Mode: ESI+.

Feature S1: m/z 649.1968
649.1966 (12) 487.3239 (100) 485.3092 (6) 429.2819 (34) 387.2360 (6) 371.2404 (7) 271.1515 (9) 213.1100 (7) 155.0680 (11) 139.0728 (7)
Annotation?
No confident match or formula. Observed at 19.0 min.

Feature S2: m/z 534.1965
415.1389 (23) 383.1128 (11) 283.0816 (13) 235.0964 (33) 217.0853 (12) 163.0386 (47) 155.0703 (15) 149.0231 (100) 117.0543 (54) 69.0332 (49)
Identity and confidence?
C26H32NO11+; most likely C26H28O11 as [M+NH4]+. No structure assigned. Observed at 17.1 min.
Peak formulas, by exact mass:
- 415.1389 C22H23O8+
- 383.1128 C21H19O7+
- 283.0816 C13H15O7+
- 235.0964 C13H15O4+
- 217.0853 C13H13O3+
- 163.0386 C9H7O3+
- 155.0703 C8H11O3+
- 149.0231 C8H5O3+
- 117.0543 C5H9O3+
- 69.0332 C4H5O+

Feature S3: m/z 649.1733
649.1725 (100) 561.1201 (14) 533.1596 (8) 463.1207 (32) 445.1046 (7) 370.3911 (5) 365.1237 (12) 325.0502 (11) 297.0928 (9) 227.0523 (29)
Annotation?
The ion is C28H34NaO16+. Observed at 12.0 min.
Peak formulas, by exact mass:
- 649.1725 precursor
- 561.1201 C24H26NaO14+ (loss of C4H8O2)
- 463.1207 C20H24NaO11+
- 365.1237 C18H21O8+
- 297.0928 C12H18NaO7+
- 227.0523 C8H12NaO6+

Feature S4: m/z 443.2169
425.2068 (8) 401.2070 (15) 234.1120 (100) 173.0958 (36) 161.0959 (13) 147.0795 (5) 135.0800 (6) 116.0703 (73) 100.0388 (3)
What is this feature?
The ion is C24H31N2O6+. Observed at 12.0 min.
Peak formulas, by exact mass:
- 425.2068 C24H29N2O5+ (loss of H2O)
- 401.2070 C22H29N2O5+ (loss of C2H2O)
- 234.1120 C13H16NO3+
- 173.0958 C12H13O+
- 161.0959 C11H13O+
- 147.0795 C10H11O+
- 135.0800 C9H11O+
- 116.0703 C5H10NO2+

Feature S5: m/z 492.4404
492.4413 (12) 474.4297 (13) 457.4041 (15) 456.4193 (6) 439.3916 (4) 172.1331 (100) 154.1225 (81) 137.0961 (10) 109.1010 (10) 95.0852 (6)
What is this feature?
Tentative composition C31H58NO3+. Observed at 22.6 min.
Peak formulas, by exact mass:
- 492.4413 precursor
- 474.4297 C31H56NO2+ (loss of H2O)
- 457.4041 C31H53O2+ (loss of H2O + NH3)
- 456.4193 C31H54NO+ (loss of 2 H2O)
- 439.3916 C31H51O+ (loss of 2 H2O + NH3)
- 172.1331 C9H18NO2+
- 154.1225 C9H16NO+
- 137.0961 C9H13O+
- 109.1010 C8H13+
- 95.0852 C7H11+

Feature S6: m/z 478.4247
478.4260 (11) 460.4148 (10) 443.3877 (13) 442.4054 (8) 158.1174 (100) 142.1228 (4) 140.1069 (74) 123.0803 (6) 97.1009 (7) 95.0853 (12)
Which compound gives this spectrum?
The ion is C30H56NO3+. Observed at 22.4 min.
Peak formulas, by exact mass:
- 478.4260 precursor
- 460.4148 C30H54NO2+ (loss of H2O)
- 443.3877 C30H51O2+ (loss of H2O + NH3)
- 158.1174 C8H16NO2+
- 142.1228 C8H16NO+
- 140.1069 C8H14NO+
- 123.0803 C8H11O+
- 97.1009 C7H13+
- 95.0853 C7H11+

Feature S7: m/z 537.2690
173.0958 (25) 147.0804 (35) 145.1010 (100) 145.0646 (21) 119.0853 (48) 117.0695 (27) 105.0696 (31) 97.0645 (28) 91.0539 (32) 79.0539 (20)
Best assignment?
The ion is C28H41O10+. Observed at 14.0 min.
Peak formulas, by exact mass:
- 173.0958 C12H13O+
- 147.0804 C10H11O+
- 145.1010 C11H13+
- 145.0646 C10H9O+
- 119.0853 C9H11+
- 117.0695 C9H9+
- 105.0696 C8H9+
- 97.0645 C6H9O+
- 91.0539 C7H7+
- 79.0539 C6H7+

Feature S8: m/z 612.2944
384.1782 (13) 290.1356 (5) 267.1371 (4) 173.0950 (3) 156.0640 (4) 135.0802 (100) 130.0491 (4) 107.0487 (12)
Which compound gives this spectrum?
The ion is C37H42NO7+. Observed at 17.8 min.
Peak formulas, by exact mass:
- 267.1371 C18H19O2+
- 135.0802 C9H11O+
- 107.0487 C7H7O+

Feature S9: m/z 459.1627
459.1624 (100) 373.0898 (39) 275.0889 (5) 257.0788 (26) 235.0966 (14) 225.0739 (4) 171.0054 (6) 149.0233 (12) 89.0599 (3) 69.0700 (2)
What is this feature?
C22H28NaO9+; most likely C22H28O9 as [M+Na]+. No structure assigned. Observed at 14.8 min.
Peak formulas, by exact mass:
- 459.1624 precursor
- 275.0889 C13H16NaO5+
- 257.0788 C13H14NaO4+
- 235.0966 C13H15O4+
- 149.0233 C8H5O3+
- 89.0599 C4H9O2+
- 69.0700 C5H9+

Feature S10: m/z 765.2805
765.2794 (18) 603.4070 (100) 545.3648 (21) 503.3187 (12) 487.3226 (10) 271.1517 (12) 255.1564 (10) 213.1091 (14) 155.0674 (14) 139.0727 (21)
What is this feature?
Unknown. Observed at 19.8 min.

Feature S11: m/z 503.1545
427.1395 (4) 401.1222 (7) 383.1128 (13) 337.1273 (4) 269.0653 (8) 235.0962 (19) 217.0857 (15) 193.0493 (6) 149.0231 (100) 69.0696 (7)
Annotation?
The ion is C25H27O11+. Observed at 15.0 min.
Peak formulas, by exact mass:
- 401.1222 C21H21O8+
- 383.1128 C21H19O7+
- 269.0653 C12H13O7+
- 235.0962 C13H15O4+
- 217.0857 C13H13O3+
- 193.0493 C10H9O4+
- 149.0231 C8H5O3+
- 69.0696 C5H9+

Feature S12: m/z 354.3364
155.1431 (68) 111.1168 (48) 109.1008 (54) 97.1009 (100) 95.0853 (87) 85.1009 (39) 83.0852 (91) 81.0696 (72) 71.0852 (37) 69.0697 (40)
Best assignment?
The ion is C22H44NO2+. Observed at 20.7 min.
Peak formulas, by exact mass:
- 155.1431 C10H19O+
- 111.1168 C8H15+
- 109.1008 C8H13+
- 97.1009 C7H13+
- 95.0853 C7H11+
- 85.1009 C6H13+
- 83.0852 C6H11+
- 81.0696 C6H9+
- 71.0852 C5H11+
- 69.0697 C5H9+

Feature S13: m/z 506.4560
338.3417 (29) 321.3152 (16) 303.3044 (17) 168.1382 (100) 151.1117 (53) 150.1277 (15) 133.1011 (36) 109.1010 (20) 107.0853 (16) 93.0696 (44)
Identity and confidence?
The ion is C32H60NO3+. Observed at 22.5 min.
Peak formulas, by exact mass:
- 338.3417 C22H44NO+
- 321.3152 C22H41O+
- 303.3044 C22H39+
- 168.1382 C10H18NO+
- 151.1117 C10H15O+
- 150.1277 C10H16N+
- 133.1011 C10H13+
- 109.1010 C8H13+
- 107.0853 C8H11+
- 93.0696 C7H9+

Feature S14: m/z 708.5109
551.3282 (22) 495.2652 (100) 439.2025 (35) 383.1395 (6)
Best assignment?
Unassigned. Observed at 23.1 min.

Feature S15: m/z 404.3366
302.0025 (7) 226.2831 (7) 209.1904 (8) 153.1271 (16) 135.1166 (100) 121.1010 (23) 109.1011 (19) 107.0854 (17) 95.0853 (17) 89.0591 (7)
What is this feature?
Tentative composition C22H46NO5+. Observed at 16.5 min.
Peak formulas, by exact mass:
- 209.1904 C14H25O+
- 153.1271 C10H17O+
- 135.1166 C10H15+
- 121.1010 C9H13+
- 109.1011 C8H13+
- 107.0854 C8H11+
- 95.0853 C7H11+

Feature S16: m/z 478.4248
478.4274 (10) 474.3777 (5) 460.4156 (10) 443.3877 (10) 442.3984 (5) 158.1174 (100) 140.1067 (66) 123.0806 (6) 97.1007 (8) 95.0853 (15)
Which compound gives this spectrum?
C30H56NO3+; most likely C30H55NO3 as [M+H]+. No structure assigned. Observed at 21.9 min.
Peak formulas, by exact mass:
- 478.4274 precursor
- 460.4156 C30H54NO2+ (loss of H2O)
- 443.3877 C30H51O2+ (loss of H2O + NH3)
- 158.1174 C8H16NO2+
- 140.1067 C8H14NO+
- 123.0806 C8H11O+
- 97.1007 C7H13+
- 95.0853 C7H11+

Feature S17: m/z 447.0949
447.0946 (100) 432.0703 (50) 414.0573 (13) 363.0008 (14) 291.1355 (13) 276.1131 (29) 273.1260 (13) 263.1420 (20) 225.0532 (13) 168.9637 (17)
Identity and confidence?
C26H24BrO2+; most likely C26H23BrO2 as [M+H]+. No structure assigned. Observed at 20.8 min.
Peak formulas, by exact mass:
- 447.0946 precursor
- 432.0703 C25H21BrO2+•
- 363.0008 C20H12BrO2+ (loss of C6H12)
- 276.1131 C19H16O2+•
- 273.1260 C20H17O+
- 263.1420 C19H19O+
- 168.9637 C7H6Br+

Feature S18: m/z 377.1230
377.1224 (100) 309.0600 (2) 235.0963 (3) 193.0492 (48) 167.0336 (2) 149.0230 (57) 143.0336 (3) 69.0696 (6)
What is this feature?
Tentative composition C19H21O8+. Observed at 13.1 min.
Peak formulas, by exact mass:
- 377.1224 precursor
- 235.0963 C13H15O4+
- 193.0492 C10H9O4+
- 149.0230 C8H5O3+
- 143.0336 C6H7O4+
- 69.0696 C5H9+

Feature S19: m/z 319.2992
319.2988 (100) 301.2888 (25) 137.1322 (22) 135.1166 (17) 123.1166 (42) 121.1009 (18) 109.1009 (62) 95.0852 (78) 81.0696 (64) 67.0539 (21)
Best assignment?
The ion is C22H39O+. Observed at 21.6 min.
Peak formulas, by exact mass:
- 319.2988 precursor
- 301.2888 C22H37+ (loss of H2O)
- 137.1322 C10H17+
- 135.1166 C10H15+
- 123.1166 C9H15+
- 121.1009 C9H13+
- 109.1009 C8H13+
- 95.0852 C7H11+
- 81.0696 C6H9+
- 67.0539 C5H7+

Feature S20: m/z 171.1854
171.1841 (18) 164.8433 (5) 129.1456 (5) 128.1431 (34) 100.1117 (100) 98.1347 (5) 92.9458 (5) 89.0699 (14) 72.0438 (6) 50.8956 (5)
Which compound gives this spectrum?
The ion is C10H23N2+. Likely class: Organonitrogen compounds. Observed at 24.7 min.
Chance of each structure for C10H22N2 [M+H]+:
- N'-cyclobutylhexane-1,6-diamine, NCCCCCCNC1CCC1 (21%)
- something else (79%)
Peak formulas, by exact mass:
- 171.1841 precursor
- 128.1431 C8H18N+ (loss of C2H5N)
- 100.1117 C6H14N+ (loss of C4H9N)

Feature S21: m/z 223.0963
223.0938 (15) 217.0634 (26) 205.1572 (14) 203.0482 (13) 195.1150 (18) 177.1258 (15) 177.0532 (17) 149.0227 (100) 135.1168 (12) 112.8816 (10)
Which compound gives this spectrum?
C12H15O4+; most likely C12H14O4 as [M+H]+. No structure assigned. Observed at 14.0 min.
Chance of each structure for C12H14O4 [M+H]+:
- Diethyl phthalate, CCOC(=O)c1ccccc1C(=O)OCC (43%)
- Monobutyl phthalate, CCCCOC(=O)c1ccccc1C(=O)O (10%)
- something else (47%)
Peak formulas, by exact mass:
- 223.0938 precursor
- 149.0227 C8H5O3+ (loss of C4H10O)
- 135.1168 C10H15+ (loss of C2O4)

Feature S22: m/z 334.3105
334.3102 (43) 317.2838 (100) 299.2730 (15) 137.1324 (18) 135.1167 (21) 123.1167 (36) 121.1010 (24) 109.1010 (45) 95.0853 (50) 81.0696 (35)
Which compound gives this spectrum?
The ion is C22H40NO+. Observed at 21.2 min.
Peak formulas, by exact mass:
- 334.3102 precursor
- 317.2838 C22H37O+ (loss of NH3)
- 299.2730 C22H35+ (loss of H2O + NH3)
- 137.1324 C10H17+
- 135.1167 C10H15+
- 123.1167 C9H15+
- 121.1010 C9H13+
- 109.1010 C8H13+
- 95.0853 C7H11+
- 81.0696 C6H9+

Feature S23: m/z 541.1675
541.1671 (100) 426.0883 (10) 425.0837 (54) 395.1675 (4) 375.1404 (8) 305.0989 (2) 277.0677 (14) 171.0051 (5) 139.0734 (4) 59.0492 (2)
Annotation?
C26H30NaO11+; most likely C26H30O11 as [M+Na]+. No structure assigned. Observed at 14.0 min.
Peak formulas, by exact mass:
- 541.1671 precursor
- 425.0837 C20H18NaO9+
- 375.1404 C18H24NaO7+
- 305.0989 C14H18NaO6+
- 277.0677 C12H14NaO6+
- 139.0734 C6H12NaO2+
- 59.0492 C3H7O+

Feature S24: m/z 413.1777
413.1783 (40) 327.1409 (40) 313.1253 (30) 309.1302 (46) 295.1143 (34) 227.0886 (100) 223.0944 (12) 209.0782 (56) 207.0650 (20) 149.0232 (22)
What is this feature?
C18H30NaO9+; most likely C18H30O9 as [M+Na]+. No structure assigned. Observed at 12.1 min.
Peak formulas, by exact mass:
- 413.1783 precursor
- 327.1409 C14H24NaO7+ (loss of C4H6O2)
- 313.1253 C13H22NaO7+
- 309.1302 C14H22NaO6+
- 295.1143 C13H20NaO6+
- 227.0886 C9H16NaO5+
- 223.0944 C10H16NaO4+
- 209.0782 C9H14NaO4+
- 207.0650 C11H11O4+
- 149.0232 C8H5O3+

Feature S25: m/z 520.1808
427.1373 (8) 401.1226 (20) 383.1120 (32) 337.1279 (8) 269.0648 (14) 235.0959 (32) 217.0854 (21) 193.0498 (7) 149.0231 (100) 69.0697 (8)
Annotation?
C25H30NO11+; most likely C25H26O11 as [M+NH4]+. No structure assigned. Observed at 15.1 min.
Peak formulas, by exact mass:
- 427.1373 C23H23O8+ (loss of C2H7NO3)
- 401.1226 C21H21O8+
- 383.1120 C21H19O7+
- 337.1279 C17H21O7+
- 269.0648 C12H13O7+
- 235.0959 C13H15O4+
- 217.0854 C13H13O3+
- 193.0498 C10H9O4+
- 149.0231 C8H5O3+
- 69.0697 C5H9+

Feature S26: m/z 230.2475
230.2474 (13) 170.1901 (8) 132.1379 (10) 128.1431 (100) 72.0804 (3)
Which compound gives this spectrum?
The ion is C14H32NO+. Observed at 21.7 min.
Peak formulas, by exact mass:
- 230.2474 precursor
- 170.1901 C11H24N+ (loss of C3H8O)
- 132.1379 C7H18NO+ (loss of C7H14)
- 128.1431 C8H18N+

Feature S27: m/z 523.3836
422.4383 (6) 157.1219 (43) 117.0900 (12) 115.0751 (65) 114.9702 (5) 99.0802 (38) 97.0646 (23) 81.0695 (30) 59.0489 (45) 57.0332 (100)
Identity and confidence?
C27H55O9+; most likely C27H54O9 as [M+H]+. No structure assigned. Likely class: Organooxygen compounds. Observed at 17.7 min.
Chance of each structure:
- PPG (9), CC(O)COC(C)COC(C)COC(C)COC(C)COC(C)COC(C)COC(C)COC(C)CO as [M+H-H2O]+ (16%)
- C=CCOCC(C)OCC(C)OCC(C)OCC(C)OCC(C)OCC(C)OCC(C)OCC(C)O as [M+H]+ (in silico) (14%)
- C=CCOC(C)COC(C)COC(C)COC(C)COC(C)COC(C)COC(C)COC(C)CO as [M+H]+ (in silico) (3%)
- something else (67%)
Peak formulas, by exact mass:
- 157.1219 C9H17O2+
- 117.0900 C6H13O2+
- 115.0751 C6H11O2+
- 99.0802 C6H11O+
- 97.0646 C6H9O+
- 81.0695 C6H9+
- 59.0489 C3H7O+
- 57.0332 C3H5O+

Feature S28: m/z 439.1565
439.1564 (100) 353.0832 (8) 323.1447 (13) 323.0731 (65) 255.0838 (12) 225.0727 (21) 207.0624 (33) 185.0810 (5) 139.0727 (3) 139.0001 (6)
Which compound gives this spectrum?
C19H28NaO10+; most likely C19H28O10 as [M+Na]+. No structure assigned. Observed at 12.0 min.
Peak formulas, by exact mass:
- 439.1564 precursor
- 353.0832 C14H18NaO9+ (loss of C5H10O)
- 323.1447 C15H24NaO6+
- 323.0731 C13H16NaO8+
- 255.0838 C10H16NaO6+
- 225.0727 C9H14NaO5+
- 207.0624 C9H12NaO4+
- 185.0810 C9H13O4+
- 139.0727 C6H12NaO2+
- 139.0001 C4H4NaO4+

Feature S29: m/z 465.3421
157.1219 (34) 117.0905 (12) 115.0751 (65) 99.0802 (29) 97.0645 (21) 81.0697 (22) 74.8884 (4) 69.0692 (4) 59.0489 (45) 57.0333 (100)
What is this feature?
The ion is C24H49O8+. Likely class: Organooxygen compounds. Observed at 16.6 min.
Peak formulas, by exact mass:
- 157.1219 C9H17O2+
- 117.0905 C6H13O2+
- 115.0751 C6H11O2+
- 99.0802 C6H11O+
- 97.0645 C6H9O+
- 81.0697 C6H9+
- 59.0489 C3H7O+
- 57.0333 C3H5O+

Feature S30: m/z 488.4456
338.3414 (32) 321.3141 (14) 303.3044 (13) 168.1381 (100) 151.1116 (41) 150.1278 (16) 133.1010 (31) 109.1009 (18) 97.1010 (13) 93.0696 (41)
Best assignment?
The ion is C32H58NO2+. Observed at 22.5 min.
Peak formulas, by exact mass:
- 338.3414 C22H44NO+
- 321.3141 C22H41O+
- 303.3044 C22H39+
- 168.1381 C10H18NO+
- 151.1116 C10H15O+
- 150.1278 C10H16N+
- 133.1010 C10H13+
- 109.1009 C8H13+
- 97.1010 C7H13+
- 93.0696 C7H9+

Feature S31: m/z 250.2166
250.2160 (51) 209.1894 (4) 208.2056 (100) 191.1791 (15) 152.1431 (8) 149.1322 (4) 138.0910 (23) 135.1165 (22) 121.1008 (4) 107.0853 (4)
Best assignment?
The ion is C16H28NO+. Observed at 15.4 min.
Peak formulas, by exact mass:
- 250.2160 precursor
- 209.1894 C14H25O+ (loss of C2H3N)
- 208.2056 C14H26N+ (loss of C2H2O)
- 191.1791 C14H23+ (loss of C2H5NO)
- 152.1431 C10H18N+ (loss of C6H10O)
- 138.0910 C8H12NO+
- 135.1165 C10H15+
- 121.1008 C9H13+
- 107.0853 C8H11+

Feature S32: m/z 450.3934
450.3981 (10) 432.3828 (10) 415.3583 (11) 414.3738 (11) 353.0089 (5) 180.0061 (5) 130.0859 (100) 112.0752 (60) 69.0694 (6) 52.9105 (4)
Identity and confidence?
The ion is C28H52NO3+. Observed at 22.1 min.
Peak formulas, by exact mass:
- 450.3981 precursor
- 432.3828 C28H50NO2+ (loss of H2O)
- 414.3738 C28H48NO+ (loss of 2 H2O)
- 130.0859 C6H12NO2+
- 112.0752 C6H10NO+
- 69.0694 C5H9+

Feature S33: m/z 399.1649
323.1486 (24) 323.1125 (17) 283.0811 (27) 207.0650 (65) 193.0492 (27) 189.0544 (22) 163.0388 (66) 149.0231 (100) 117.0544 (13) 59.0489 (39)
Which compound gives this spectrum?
Tentative composition C19H27O9+. Observed at 12.5 min.
Peak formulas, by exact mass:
- 323.1486 C17H23O6+ (loss of C2H4O3)
- 323.1125 C16H19O7+ (loss of C3H8O2)
- 283.0811 C13H15O7+
- 207.0650 C11H11O4+
- 193.0492 C10H9O4+
- 189.0544 C11H9O3+
- 163.0388 C9H7O3+
- 149.0231 C8H5O3+
- 117.0544 C5H9O3+
- 59.0489 C3H7O+

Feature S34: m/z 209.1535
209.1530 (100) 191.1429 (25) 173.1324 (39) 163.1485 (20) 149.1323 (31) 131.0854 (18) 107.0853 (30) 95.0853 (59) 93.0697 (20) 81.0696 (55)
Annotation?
The ion is C13H21O2+. Observed at 21.1 min.
Peak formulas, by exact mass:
- 209.1530 precursor
- 191.1429 C13H19O+ (loss of H2O)
- 173.1324 C13H17+ (loss of 2 H2O)
- 163.1485 C12H19+ (loss of CH2O2)
- 149.1323 C11H17+ (loss of C2H4O2)
- 131.0854 C10H11+ (loss of C3H10O2)
- 107.0853 C8H11+
- 95.0853 C7H11+
- 93.0697 C7H9+
- 81.0696 C6H9+

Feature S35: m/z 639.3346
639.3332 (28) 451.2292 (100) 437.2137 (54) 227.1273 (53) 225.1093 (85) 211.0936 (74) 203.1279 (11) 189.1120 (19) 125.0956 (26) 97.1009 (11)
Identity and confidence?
C31H52NaO12+; most likely C31H52O12 as [M+Na]+. No structure assigned. Observed at 18.3 min.
Peak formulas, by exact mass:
- 639.3332 precursor
- 451.2292 C22H36NaO8+
- 437.2137 C21H34NaO8+
- 227.1273 C12H19O4+
- 225.1093 C10H18NaO4+
- 211.0936 C9H16NaO4+
- 203.1279 C10H19O4+
- 189.1120 C9H17O4+
- 125.0956 C8H13O+
- 97.1009 C7H13+

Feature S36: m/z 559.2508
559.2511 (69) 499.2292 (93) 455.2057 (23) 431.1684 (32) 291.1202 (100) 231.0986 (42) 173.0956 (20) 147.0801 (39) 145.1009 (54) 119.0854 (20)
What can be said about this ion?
The ion is C28H40NaO10+. Observed at 14.0 min.
Peak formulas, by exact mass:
- 559.2511 precursor
- 499.2292 C26H36NaO8+ (loss of C2H4O2)
- 455.2057 C26H31O7+
- 291.1202 C14H20NaO5+
- 231.0986 C12H16NaO3+
- 173.0956 C12H13O+
- 147.0801 C10H11O+
- 145.1009 C11H13+
- 119.0854 C9H11+

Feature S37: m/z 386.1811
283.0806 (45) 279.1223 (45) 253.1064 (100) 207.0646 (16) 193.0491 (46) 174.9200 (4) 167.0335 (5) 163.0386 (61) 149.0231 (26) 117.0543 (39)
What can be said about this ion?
C18H28NO8+; most likely C18H24O8 as [M+NH4]+. No structure assigned. Likely class: Benzene and substituted derivatives. Observed at 13.3 min.
Peak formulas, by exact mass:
- 283.0806 C13H15O7+
- 279.1223 C15H19O5+
- 253.1064 C13H17O5+
- 207.0646 C11H11O4+
- 193.0491 C10H9O4+
- 167.0335 C8H7O4+
- 163.0386 C9H7O3+
- 149.0231 C8H5O3+
- 117.0543 C5H9O3+

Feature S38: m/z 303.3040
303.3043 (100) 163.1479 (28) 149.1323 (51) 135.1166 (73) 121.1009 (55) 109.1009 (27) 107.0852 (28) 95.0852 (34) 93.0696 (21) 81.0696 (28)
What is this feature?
The ion is C22H39+. May be an in-source fragment. Observed at 22.2 min.
Peak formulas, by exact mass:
- 303.3043 precursor
- 163.1479 C12H19+
- 149.1323 C11H17+
- 135.1166 C10H15+
- 121.1009 C9H13+
- 109.1009 C8H13+
- 107.0852 C8H11+
- 95.0852 C7H11+
- 93.0696 C7H9+
- 81.0696 C6H9+

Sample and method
Source given for the study: environmental samples
Mass spectrometer: Q Exactive
Preparation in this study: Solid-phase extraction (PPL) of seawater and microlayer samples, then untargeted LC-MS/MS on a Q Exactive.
This injection: material: sea surface microlayer; setting: seaspray mesocosm; extract: solid-phase extraction (PPL)
Data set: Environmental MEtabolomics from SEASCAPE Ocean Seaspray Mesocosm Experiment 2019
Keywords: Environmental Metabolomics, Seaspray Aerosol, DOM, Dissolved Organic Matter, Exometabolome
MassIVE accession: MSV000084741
